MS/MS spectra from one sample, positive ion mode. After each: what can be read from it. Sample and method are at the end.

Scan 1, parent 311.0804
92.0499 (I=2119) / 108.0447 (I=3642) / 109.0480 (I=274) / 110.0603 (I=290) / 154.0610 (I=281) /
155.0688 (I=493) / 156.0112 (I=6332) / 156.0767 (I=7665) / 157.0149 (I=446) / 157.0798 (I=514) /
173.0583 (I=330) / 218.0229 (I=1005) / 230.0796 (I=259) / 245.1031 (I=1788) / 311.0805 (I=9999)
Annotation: Putatively Sulfadimethoxine (C12H14N4O4S, [M+H]+): c1(OC)cc(NS(=O)(=O)c2ccc(N)cc2)nc(OC)n1 Ambiguous: Sulfadoxine (COc1ncnc(NS(=O)(=O)c2ccc(N)cc2)c1OC) fits too. Class: Benzenoids / Benzene and substituted derivatives. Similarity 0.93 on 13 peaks. Elutes at 203 s.
Peak formulas, by exact mass: 92.0499: C6H6N+; 108.0447: C6H6NO+; 110.0603: C6H8NO+; 154.0610: C6H8N3O2+; 156.0112: C6H6NO2S+; 156.0767: C6H10N3O2+; 218.0229: C6H8N3O4S+; 245.1031: C12H13N4O2+; 311.0805: precursor

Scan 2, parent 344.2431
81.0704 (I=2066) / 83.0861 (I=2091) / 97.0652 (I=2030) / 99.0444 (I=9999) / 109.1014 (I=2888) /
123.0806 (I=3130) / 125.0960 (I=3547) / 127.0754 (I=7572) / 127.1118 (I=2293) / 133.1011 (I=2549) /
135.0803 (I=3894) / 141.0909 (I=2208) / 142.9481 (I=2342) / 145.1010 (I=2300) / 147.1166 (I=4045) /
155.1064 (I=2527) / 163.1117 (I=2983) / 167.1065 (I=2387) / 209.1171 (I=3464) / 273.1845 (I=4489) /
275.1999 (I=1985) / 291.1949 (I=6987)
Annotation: Ion C18H34NO5+, likely [M+NH4]+ of C18H30O5; structure open. Elutes at 203 s.
Peak formulas, by exact mass: 81.0704: C6H9+; 83.0861: C6H11+; 97.0652: C6H9O+; 99.0444: C5H7O2+; 109.1014: C8H13+; 123.0806: C8H11O+; 125.0960: C8H13O+; 127.0754: C7H11O2+; 127.1118: C8H15O+; 133.1011: C10H13+; 135.0803: C9H11O+; 141.0909: C8H13O2+; 145.1010: C11H13+; 147.1166: C11H15+; 155.1064: C9H15O2+; 163.1117: C11H15O+; 167.1065: C10H15O2+; 273.1845: C18H25O2+

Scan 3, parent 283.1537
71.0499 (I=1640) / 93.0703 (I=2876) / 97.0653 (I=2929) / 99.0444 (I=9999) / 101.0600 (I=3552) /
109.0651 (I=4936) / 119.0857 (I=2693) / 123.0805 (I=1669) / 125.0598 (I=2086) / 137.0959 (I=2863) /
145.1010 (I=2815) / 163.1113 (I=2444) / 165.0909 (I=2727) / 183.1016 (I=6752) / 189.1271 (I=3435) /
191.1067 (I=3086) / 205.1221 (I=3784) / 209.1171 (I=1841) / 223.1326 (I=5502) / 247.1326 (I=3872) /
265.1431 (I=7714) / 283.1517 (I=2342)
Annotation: Composition C15H23O5+; not identified further. Elutes at 199 s.
Peak formulas, by exact mass: 71.0499: C4H7O+; 93.0703: C7H9+; 97.0653: C6H9O+; 99.0444: C5H7O2+; 101.0600: C5H9O2+; 109.0651: C7H9O+; 119.0857: C9H11+; 123.0805: C8H11O+; 125.0598: C7H9O2+; 137.0959: C9H13O+; 145.1010: C11H13+; 163.1113: C11H15O+; 165.0909: C10H13O2+; 183.1016: C10H15O3+; 189.1271: C13H17O+; 191.1067: C12H15O2+; 205.1221: C13H17O2+; 209.1171: C12H17O3+; 223.1326: C13H19O3+; 247.1326: C15H19O3+; 265.1431: C15H21O4+; 283.1517: precursor

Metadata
Source given for the study: Homo sapiens
Acquired on: Q Exactive
Study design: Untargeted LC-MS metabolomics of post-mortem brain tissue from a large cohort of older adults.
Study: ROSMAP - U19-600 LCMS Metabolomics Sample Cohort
Tags: brain
MassIVE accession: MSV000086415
